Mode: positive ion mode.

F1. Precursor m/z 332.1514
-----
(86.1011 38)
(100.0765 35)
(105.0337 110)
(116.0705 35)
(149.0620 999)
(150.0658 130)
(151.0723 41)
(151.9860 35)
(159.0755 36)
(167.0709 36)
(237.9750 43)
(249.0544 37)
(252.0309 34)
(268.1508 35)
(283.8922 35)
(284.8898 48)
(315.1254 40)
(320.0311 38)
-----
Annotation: Ion formula C18H22NO5+; adduct and structure open. Retention 0.8 min.
Peaks:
  m/z 315.1254 C18H19O5+ (loss of NH3)
  m/z 149.0620 C9H9O2+
  m/z 105.0337 C7H5O+

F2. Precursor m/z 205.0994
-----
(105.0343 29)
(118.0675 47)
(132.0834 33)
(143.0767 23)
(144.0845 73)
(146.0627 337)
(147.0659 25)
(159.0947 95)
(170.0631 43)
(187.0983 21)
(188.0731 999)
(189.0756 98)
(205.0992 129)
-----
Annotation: Ion formula C11H13N2O2+; adduct and structure open. Likely class: Indoles and derivatives. Retention 0.8 min.
Peaks:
  m/z 205.0992 precursor
  m/z 188.0731 C11H10NO2+ (loss of NH3)
  m/z 170.0631 C11H8NO+ (loss of H2O + NH3)
  m/z 159.0947 C10H11N2+ (loss of CH2O2)
  m/z 146.0627 C9H8NO+ (loss of C2H5NO)
  m/z 118.0675 C8H8N+ (loss of C3H5NO2)

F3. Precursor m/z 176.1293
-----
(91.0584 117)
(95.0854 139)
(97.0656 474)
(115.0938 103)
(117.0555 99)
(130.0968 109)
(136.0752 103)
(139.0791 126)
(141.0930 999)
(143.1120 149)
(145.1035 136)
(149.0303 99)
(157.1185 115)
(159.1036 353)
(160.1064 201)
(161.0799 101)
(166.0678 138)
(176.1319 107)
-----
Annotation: Ion formula C8H18NO3+; adduct and structure open. Retention 1.3 min.
Peaks:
  m/z 159.1036 C8H15O3+ (loss of NH3)
  m/z 141.0930 C8H13O2+ (loss of H2O + NH3)
  m/z 117.0555 C5H9O3+ (loss of C3H9N)
  m/z 97.0656 C6H9O+ (loss of C2H9NO2)
  m/z 95.0854 C7H11+ (loss of CH7NO3)

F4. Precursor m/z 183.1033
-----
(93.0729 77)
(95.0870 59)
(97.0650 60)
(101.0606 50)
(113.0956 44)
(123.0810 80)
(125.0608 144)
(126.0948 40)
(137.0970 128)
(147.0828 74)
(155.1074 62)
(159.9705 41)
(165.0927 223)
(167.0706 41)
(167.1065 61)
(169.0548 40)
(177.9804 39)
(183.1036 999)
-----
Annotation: Ion formula C10H15O3+; adduct and structure open. Retention 1.8 min.
Peaks:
  m/z 183.1036 precursor
  m/z 167.0706 C9H11O3+ (loss of CH4)
  m/z 165.0927 C10H13O2+ (loss of H2O)
  m/z 155.1074 C9H15O2+ (loss of CO)
  m/z 147.0828 C10H11O+ (loss of 2 H2O)
  m/z 137.0970 C9H13O+ (loss of CH2O2)
  m/z 125.0608 C7H9O2+ (loss of C3H6O)
  m/z 123.0810 C8H11O+ (loss of C2H4O2)
  m/z 113.0956 C7H13O+ (loss of C3H2O2)
  m/z 101.0606 C5H9O2+ (loss of C5H6O)
  m/z 97.0650 C6H9O+ (loss of C4H6O2)
  m/z 95.0870 C7H11+ (loss of C3H4O3)

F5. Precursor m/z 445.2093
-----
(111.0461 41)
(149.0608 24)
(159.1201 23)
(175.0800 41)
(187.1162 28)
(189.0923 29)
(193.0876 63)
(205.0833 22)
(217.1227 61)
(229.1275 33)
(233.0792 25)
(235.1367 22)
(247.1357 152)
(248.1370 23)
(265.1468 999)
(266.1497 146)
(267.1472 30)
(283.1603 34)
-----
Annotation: C21H32O10, [M+H]+: CC(C=CC1(O)C2(C)COC1(C)CC(OC1OC(CO)C(O)C(O)C1O)C2)=CC(=O)O or an isomer (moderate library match). Compound class: Lipids and lipid-like molecules / Prenol lipids. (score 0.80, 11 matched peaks). Retention 2.4 min.
Peaks:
  m/z 265.1468 C15H21O4+
  m/z 247.1357 C15H19O3+
  m/z 235.1367 C14H19O3+
  m/z 217.1227 C14H17O2+
  m/z 193.0876 C11H13O3+
  m/z 111.0461 C6H7O2+

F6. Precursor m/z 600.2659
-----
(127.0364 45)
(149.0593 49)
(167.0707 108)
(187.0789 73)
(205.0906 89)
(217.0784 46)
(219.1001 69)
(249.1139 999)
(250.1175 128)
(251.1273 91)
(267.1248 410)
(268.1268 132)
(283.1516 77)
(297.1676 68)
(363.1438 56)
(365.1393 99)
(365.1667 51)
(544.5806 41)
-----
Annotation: [M+NH4]+ of C28H38O13: Lyoniresinol 9'-glucoside, COc1cc(C2c3c(cc(OC)c(O)c3OC)CC(CO)C2COC2OC(CO)C(O)C(O)C2O)cc(OC)c1O, or an isomer much like it. Retention 2.6 min.
Peaks:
  m/z 363.1438 C19H23O7+
  m/z 297.1676 C23H21+
  m/z 283.1516 C22H19+
  m/z 267.1248 C14H19O5+
  m/z 251.1273 C14H19O4+
  m/z 249.1139 C14H17O4+
  m/z 187.0789 C12H11O2+
  m/z 167.0707 C9H11O3+
  m/z 149.0593 C9H9O2+
Structure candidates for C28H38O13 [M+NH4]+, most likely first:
  Lyoniresinol 9'-glucoside, COc1cc(C2c3c(cc(OC)c(O)c3OC)CC(CO)C2COC2OC(CO)C(O)C(O)C2O)cc(OC)c1O: 45%
  Lyoniresinol 9-glucoside, COc1cc(C2c3c(cc(OC)c(O)c3OC)CC(COC3OC(CO)C(O)C(O)C3O)C2CO)cc(OC)c1O: 5%
  COc1cc(C2c3c(cc(OC)c(OC)c3O)CC(COC3OC(CO)C(O)C(O)C3O)C2CO)cc(O)c1OC: 4%
  other: 46%

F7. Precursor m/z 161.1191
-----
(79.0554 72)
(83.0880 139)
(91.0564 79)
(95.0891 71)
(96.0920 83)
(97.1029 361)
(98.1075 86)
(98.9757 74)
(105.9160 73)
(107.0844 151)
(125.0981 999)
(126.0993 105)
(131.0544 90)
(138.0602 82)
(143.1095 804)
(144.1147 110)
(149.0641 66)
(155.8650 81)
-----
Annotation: Likely formula C8H16O3 ([M+H]+, ion C8H17O3+). Retention 2.7 min.
Peaks:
  m/z 143.1095 C8H15O2+ (loss of H2O)
  m/z 125.0981 C8H13O+ (loss of 2 H2O)
  m/z 97.1029 C7H13+ (loss of CH2O2 + H2O)
  m/z 91.0564 C7H7+ (loss of CH10O3)
  m/z 83.0880 C6H11+ (loss of C2H6O3)
  m/z 79.0554 C6H7+ (loss of C2H10O3)
Structure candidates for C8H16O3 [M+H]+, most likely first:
  3-Hydroxyoctanoic acid, CCCCCC(O)CC(=O)O: 26%
  8-Hydroxyoctanoic acid, O=C(O)CCCCCCCO: 18%
  7-Hydroxyoctanoic acid, CC(O)CCCCCC(=O)O: 10%
  other: 46%

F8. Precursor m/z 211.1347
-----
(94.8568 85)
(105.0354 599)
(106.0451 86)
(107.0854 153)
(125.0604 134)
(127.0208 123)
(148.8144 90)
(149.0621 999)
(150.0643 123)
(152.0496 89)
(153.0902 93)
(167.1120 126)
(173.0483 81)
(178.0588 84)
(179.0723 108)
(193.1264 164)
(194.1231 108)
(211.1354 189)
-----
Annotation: Ion formula C12H19O3+; adduct and structure open. Retention 2.8 min.
Peaks:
  m/z 211.1354 precursor
  m/z 149.0621 C9H9O2+ (loss of C3H10O)
  m/z 125.0604 C7H9O2+ (loss of C5H10O)
  m/z 107.0854 C8H11+
  m/z 105.0354 C7H5O+

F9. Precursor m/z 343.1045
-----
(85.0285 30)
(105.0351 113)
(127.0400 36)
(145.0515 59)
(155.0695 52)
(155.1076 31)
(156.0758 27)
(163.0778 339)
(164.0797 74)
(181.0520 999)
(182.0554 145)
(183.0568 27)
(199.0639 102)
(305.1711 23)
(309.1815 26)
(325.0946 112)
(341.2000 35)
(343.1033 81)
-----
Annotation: Ion formula C15H19O9+; adduct and structure open. Retention 2.9 min.
Peaks:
  m/z 343.1033 precursor
  m/z 325.0946 C15H17O8+ (loss of H2O)
  m/z 199.0639 C9H11O5+
  m/z 181.0520 C9H9O4+
  m/z 163.0778 C10H11O2+
  m/z 145.0515 C6H9O4+
  m/z 105.0351 C7H5O+

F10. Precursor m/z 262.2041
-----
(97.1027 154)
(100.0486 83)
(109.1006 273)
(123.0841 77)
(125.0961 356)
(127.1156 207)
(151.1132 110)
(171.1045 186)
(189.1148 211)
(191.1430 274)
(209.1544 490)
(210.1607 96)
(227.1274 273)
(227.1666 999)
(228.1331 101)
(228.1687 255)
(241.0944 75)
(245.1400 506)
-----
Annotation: Likely formula C13H24O4 ([M+NH4]+, ion C13H28NO4+). Retention 2.9 min.
Peaks:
  m/z 227.1666 C13H23O3+ (loss of H2O + NH3)
  m/z 209.1544 C13H21O2+ (loss of 2 H2O + NH3)
  m/z 191.1430 C13H19O+ (loss of H9NO3)
  m/z 189.1148 C9H17O4+ (loss of C4H11N)
  m/z 151.1132 C10H15O+
  m/z 125.0961 C8H13O+
  m/z 109.1006 C8H13+
  m/z 97.1027 C7H13+

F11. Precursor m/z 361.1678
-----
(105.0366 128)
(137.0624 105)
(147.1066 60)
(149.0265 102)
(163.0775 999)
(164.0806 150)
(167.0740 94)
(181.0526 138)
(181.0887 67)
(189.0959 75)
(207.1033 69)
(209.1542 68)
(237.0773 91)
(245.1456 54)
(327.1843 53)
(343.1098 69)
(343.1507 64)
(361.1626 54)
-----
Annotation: Ion formula C20H25O6+; adduct and structure open. Retention 2.9 min.
Peaks:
  m/z 237.0773 C12H13O5+
  m/z 209.1542 C13H21O2+
  m/z 207.1033 C12H15O3+
  m/z 181.0887 C10H13O3+
  m/z 181.0526 C9H9O4+
  m/z 163.0775 C10H11O2+
  m/z 137.0624 C8H9O2+

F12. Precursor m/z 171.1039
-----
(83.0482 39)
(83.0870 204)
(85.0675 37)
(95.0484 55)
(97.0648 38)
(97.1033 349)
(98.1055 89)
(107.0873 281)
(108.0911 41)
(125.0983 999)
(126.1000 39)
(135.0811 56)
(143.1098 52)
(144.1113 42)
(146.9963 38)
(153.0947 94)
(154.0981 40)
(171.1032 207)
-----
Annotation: Ion formula C9H15O3+; adduct and structure open. Retention 3.1 min.
Peaks:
  m/z 171.1032 precursor
  m/z 135.0811 C9H11O+ (loss of 2 H2O)
  m/z 125.0983 C8H13O+ (loss of CH2O2)
  m/z 107.0873 C8H11+ (loss of CH2O2 + H2O)
  m/z 97.1033 C7H13+ (loss of C2H2O3)
  m/z 95.0484 C6H7O+ (loss of C3H8O2)
  m/z 83.0870 C6H11+ (loss of C3H4O3)

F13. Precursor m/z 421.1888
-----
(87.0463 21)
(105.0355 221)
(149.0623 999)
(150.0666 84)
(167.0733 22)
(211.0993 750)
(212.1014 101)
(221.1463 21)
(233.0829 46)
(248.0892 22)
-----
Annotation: Ion formula C22H29O8+; adduct and structure open. Retention 3.3 min.
Peaks:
  m/z 233.0829 C13H13O4+
  m/z 211.0993 C11H15O4+
  m/z 149.0623 C9H9O2+
  m/z 105.0355 C7H5O+

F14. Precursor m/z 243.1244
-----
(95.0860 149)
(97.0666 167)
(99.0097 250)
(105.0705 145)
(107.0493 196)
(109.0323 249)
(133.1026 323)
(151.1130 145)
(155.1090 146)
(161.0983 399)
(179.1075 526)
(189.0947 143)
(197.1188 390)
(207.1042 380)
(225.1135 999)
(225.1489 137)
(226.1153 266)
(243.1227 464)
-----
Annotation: Likely formula C12H18O5 ([M+H]+, ion C12H19O5+). Retention 3.5 min.
Peaks:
  m/z 243.1227 precursor
  m/z 225.1135 C12H17O4+ (loss of H2O)
  m/z 207.1042 C12H15O3+ (loss of 2 H2O)
  m/z 197.1188 C11H17O3+ (loss of CH2O2)
  m/z 179.1075 C11H15O2+ (loss of CH2O2 + H2O)
  m/z 161.0983 C11H13O+ (loss of CH6O4)
  m/z 155.1090 C9H15O2+ (loss of C3H4O3)
  m/z 151.1130 C10H15O+ (loss of C2H4O4)
  m/z 133.1026 C10H13+
  m/z 107.0493 C7H7O+
  m/z 105.0705 C8H9+
  m/z 99.0097 C4H3O3+
  m/z 97.0666 C6H9O+
  m/z 95.0860 C7H11+

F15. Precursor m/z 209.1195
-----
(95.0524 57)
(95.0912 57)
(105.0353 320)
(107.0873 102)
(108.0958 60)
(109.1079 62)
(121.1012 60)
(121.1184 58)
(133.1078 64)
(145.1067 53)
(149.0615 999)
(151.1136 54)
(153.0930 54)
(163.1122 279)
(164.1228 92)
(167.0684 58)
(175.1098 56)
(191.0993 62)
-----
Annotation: Likely formula C12H16O3 ([M+H]+, ion C12H17O3+). Retention 3.7 min.
Peaks:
  m/z 163.1122 C11H15O+ (loss of CH2O2)
  m/z 153.0930 C9H13O2+ (loss of C3H4O)
  m/z 151.1136 C10H15O+ (loss of C2H2O2)
  m/z 149.0615 C9H9O2+ (loss of C3H8O)
  m/z 121.1012 C9H13+ (loss of C3H4O3)
  m/z 107.0873 C8H11+
  m/z 105.0353 C7H5O+
Structure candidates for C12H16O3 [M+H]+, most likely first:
  2-propan-2-yloxyethyl benzoate, CC(C)OCCOC(=O)c1ccccc1: 29%
  other: 71%

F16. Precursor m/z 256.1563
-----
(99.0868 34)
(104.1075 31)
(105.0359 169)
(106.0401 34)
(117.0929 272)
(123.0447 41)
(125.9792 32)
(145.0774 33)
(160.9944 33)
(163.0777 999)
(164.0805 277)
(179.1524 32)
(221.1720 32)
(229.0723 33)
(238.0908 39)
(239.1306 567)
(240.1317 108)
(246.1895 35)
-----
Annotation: Likely formula C13H18O4 ([M+NH4]+, ion C13H22NO4+). Likely class: Benzene and substituted derivatives. Retention 4.1 min.
Peaks:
  m/z 239.1306 C13H19O4+ (loss of NH3)
  m/z 163.0777 C10H11O2+ (loss of C3H11NO2)
  m/z 123.0447 C7H7O2+
  m/z 117.0929 C6H13O2+
  m/z 105.0359 C7H5O+

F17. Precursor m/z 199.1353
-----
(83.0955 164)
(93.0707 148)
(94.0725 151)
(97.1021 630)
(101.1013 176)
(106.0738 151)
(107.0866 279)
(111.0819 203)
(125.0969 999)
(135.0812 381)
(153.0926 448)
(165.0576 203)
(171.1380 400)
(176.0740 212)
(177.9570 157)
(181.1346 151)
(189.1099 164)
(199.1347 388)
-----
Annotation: Ion formula C11H19O3+; adduct and structure open. Retention 4.3 min.
Peaks:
  m/z 199.1347 precursor
  m/z 171.1380 C10H19O2+ (loss of CO)
  m/z 153.0926 C9H13O2+ (loss of C2H6O)
  m/z 135.0812 C9H11O+ (loss of C2H8O2)
  m/z 125.0969 C8H13O+ (loss of C3H6O2)
  m/z 111.0819 C7H11O+ (loss of C4H8O2)
  m/z 107.0866 C8H11+ (loss of C3H8O3)
  m/z 97.1021 C7H13+
  m/z 93.0707 C7H9+

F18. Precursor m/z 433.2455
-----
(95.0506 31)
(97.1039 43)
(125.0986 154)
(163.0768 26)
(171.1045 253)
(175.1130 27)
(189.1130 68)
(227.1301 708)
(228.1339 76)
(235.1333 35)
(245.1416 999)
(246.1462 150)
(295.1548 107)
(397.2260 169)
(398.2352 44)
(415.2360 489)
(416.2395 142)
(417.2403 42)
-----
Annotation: Tentative composition C21H37O9+. Retention 4.3 min.
Peaks:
  m/z 415.2360 C21H35O8+ (loss of H2O)
  m/z 397.2260 C21H33O7+ (loss of 2 H2O)
  m/z 245.1416 C12H21O5+
  m/z 227.1301 C12H19O4+
  m/z 189.1130 C9H17O4+
  m/z 171.1045 C9H15O3+
  m/z 125.0986 C8H13O+

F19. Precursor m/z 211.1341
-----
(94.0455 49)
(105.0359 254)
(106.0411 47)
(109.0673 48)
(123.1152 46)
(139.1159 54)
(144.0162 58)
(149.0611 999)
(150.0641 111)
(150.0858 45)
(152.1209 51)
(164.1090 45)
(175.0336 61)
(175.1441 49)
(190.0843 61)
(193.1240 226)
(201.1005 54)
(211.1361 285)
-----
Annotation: Ion formula C12H19O3+; adduct and structure open. Retention 4.4 min.
Peaks:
  m/z 211.1361 precursor
  m/z 193.1240 C12H17O2+ (loss of H2O)
  m/z 149.0611 C9H9O2+ (loss of C3H10O)
  m/z 109.0673 C7H9O+
  m/z 105.0359 C7H5O+

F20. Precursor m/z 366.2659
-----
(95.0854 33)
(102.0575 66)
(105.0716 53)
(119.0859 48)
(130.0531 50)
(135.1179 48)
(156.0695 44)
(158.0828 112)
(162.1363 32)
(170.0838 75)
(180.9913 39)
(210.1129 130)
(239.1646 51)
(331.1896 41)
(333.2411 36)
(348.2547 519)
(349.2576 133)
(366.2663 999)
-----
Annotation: Tentative composition C21H36NO4+. Retention 4.6 min.
Peaks:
  m/z 366.2663 precursor
  m/z 348.2547 C21H34NO3+ (loss of H2O)
  m/z 239.1646 C14H23O3+
  m/z 210.1129 C11H16NO3+
  m/z 170.0838 C8H12NO3+
  m/z 158.0828 C7H12NO3+
  m/z 135.1179 C10H15+
  m/z 119.0859 C9H11+
  m/z 105.0716 C8H9+
  m/z 102.0575 C4H8NO2+
  m/z 95.0854 C7H11+

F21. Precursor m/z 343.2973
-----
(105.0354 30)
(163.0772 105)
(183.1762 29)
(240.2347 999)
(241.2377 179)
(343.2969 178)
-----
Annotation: Ion formula C19H39N2O3+; adduct and structure open. Likely class: Carboxylic acids and derivatives. Retention 4.7 min.
Peaks:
  m/z 343.2969 precursor
  m/z 240.2347 C15H30NO+
  m/z 163.0772 C10H11O2+

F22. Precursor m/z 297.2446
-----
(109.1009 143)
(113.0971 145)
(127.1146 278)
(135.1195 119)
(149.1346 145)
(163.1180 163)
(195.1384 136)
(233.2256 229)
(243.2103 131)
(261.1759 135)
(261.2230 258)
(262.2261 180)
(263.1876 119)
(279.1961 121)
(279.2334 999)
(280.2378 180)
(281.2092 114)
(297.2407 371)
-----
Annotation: Ion formula C18H33O3+; adduct and structure open. Retention 4.9 min.
Peaks:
  m/z 279.2334 C18H31O2+ (loss of H2O)
  m/z 261.2230 C18H29O+ (loss of 2 H2O)
  m/z 243.2103 C18H27+ (loss of 3 H2O)
  m/z 195.1384 C12H19O2+
  m/z 149.1346 C11H17+
  m/z 135.1195 C10H15+
  m/z 127.1146 C8H15O+
  m/z 113.0971 C7H13O+
  m/z 109.1009 C8H13+

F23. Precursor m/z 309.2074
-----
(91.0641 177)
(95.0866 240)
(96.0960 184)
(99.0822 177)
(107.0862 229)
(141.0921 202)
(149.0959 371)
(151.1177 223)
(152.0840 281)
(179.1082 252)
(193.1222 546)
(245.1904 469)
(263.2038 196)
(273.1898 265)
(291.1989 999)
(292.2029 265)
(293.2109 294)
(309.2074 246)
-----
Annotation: Ion formula C18H29O4+; adduct and structure open. Retention 5.3 min.
Peaks:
  m/z 309.2074 precursor
  m/z 291.1989 C18H27O3+ (loss of H2O)
  m/z 273.1898 C18H25O2+ (loss of 2 H2O)
  m/z 263.2038 C17H27O2+ (loss of CH2O2)
  m/z 245.1904 C17H25O+ (loss of CH2O2 + H2O)
  m/z 193.1222 C12H17O2+
  m/z 179.1082 C11H15O2+
  m/z 149.0959 C10H13O+
  m/z 141.0921 C8H13O2+
  m/z 107.0862 C8H11+
  m/z 99.0822 C6H11O+
  m/z 95.0866 C7H11+

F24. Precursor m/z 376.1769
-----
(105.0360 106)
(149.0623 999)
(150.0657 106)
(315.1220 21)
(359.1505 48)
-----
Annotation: [M+NH4]+ of C20H22O6: Triethylene glycol dibenzoate, O=C(OCCOCCOCCOC(=O)c1ccccc1)c1ccccc1. Likely class: Benzene and substituted derivatives. Retention 5.5 min.
Peaks:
  m/z 359.1505 C20H23O6+ (loss of NH3)
  m/z 149.0623 C9H9O2+ (piece *CCOC(=O)c1ccccc1)
  m/z 105.0360 C7H5O+ benzoyl
Structure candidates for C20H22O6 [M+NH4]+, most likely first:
  Triethylene glycol dibenzoate, O=C(OCCOCCOCCOC(=O)c1ccccc1)c1ccccc1: 97%
  other: 3%

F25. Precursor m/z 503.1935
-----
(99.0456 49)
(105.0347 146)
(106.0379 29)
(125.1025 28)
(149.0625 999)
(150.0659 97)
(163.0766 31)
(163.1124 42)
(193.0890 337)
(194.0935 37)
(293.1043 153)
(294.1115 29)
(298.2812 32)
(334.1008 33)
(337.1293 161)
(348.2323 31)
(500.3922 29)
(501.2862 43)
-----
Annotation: Likely formula C26H30O10 ([M+H]+, ion C26H31O10+). Retention 5.6 min.
Peaks:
  m/z 337.1293 C17H21O7+
  m/z 293.1043 C15H17O6+
  m/z 193.0890 C11H13O3+
  m/z 163.1124 C11H15O+
  m/z 149.0625 C9H9O2+
  m/z 105.0347 C7H5O+
  m/z 99.0456 C5H7O2+
Structure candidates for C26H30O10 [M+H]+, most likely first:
  O=C(CCC(=O)OCCOCCOC(=O)c1ccccc1)OCCOCCOC(=O)c1ccccc1 (in silico): 22%
  other: 78%

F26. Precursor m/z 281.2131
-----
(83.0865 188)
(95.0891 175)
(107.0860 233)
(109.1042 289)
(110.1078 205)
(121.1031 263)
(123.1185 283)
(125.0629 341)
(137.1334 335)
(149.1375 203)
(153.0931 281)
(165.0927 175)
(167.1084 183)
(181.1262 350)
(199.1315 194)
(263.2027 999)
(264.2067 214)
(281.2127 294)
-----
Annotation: Ion formula C17H29O3+; adduct and structure open. Retention 5.7 min.
Peaks:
  m/z 281.2127 precursor
  m/z 263.2027 C17H27O2+ (loss of H2O)
  m/z 167.1084 C10H15O2+
  m/z 165.0927 C10H13O2+
  m/z 153.0931 C9H13O2+
  m/z 137.1334 C10H17+
  m/z 123.1185 C9H15+
  m/z 121.1031 C9H13+
  m/z 107.0860 C8H11+
  m/z 83.0865 C6H11+

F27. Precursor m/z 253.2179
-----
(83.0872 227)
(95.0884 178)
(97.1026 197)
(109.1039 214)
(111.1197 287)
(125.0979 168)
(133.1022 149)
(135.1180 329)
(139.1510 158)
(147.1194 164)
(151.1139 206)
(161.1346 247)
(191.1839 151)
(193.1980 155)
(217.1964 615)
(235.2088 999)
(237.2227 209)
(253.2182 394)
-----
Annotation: Ion formula C16H29O2+; adduct and structure open. Retention 5.7 min.
Peaks:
  m/z 253.2182 precursor
  m/z 235.2088 C16H27O+ (loss of H2O)
  m/z 217.1964 C16H25+ (loss of 2 H2O)
  m/z 193.1980 C14H25+ (loss of C2H4O2)
  m/z 151.1139 C10H15O+
  m/z 139.1510 C10H19+
  m/z 135.1180 C10H15+
  m/z 133.1022 C10H13+
  m/z 125.0979 C8H13O+
  m/z 109.1039 C8H13+
  m/z 97.1026 C7H13+
  m/z 83.0872 C6H11+

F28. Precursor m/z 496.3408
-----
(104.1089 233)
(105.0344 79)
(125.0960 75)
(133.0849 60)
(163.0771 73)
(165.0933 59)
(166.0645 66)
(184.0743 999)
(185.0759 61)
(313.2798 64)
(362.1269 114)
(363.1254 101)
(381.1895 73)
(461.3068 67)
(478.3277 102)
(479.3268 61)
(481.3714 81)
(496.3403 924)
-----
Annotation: [M+H]+ of LPC 16:0, C24H50NO7P (rule-based lipid annotation). Retention 6.0 min.
Peaks:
  m/z 496.3403 precursor
  m/z 461.3068 C24H46O6P+ (loss of H2O + NH3)
  m/z 184.0743 C5H15NO4P+
  m/z 166.0645 C5H13NO3P+
  m/z 165.0933 C10H13O2+
  m/z 163.0771 C10H11O2+
  m/z 125.0960 C8H13O+
  m/z 105.0344 C7H5O+
  m/z 104.1089 C5H14NO+

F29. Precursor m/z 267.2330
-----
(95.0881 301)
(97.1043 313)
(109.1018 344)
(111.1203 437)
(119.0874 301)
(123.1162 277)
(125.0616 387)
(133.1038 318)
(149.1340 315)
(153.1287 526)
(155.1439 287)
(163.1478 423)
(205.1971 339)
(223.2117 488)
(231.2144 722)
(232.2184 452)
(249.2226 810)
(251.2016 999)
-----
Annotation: Ion formula C17H31O2+; adduct and structure open. Retention 6.2 min.
Peaks:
  m/z 251.2016 C16H27O2+ (loss of CH4)
  m/z 249.2226 C17H29O+ (loss of H2O)
  m/z 231.2144 C17H27+ (loss of 2 H2O)
  m/z 205.1971 C15H25+ (loss of C2H6O2)
  m/z 163.1478 C12H19+
  m/z 155.1439 C10H19O+
  m/z 153.1287 C10H17O+
  m/z 149.1340 C11H17+
  m/z 133.1038 C10H13+
  m/z 125.0616 C7H9O2+
  m/z 123.1162 C9H15+
  m/z 119.0874 C9H11+
  m/z 109.1018 C8H13+

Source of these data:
Source: Homo sapiens
MS platform: maXis
Study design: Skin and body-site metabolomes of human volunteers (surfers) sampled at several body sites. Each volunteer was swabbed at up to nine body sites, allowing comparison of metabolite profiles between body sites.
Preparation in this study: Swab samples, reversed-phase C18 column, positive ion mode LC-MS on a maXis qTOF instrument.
Material: swab, ear
Method: C18 column, positive mode, maXis
Dataset: Surferbiome Morocco
Tags: surferbiome, americangut
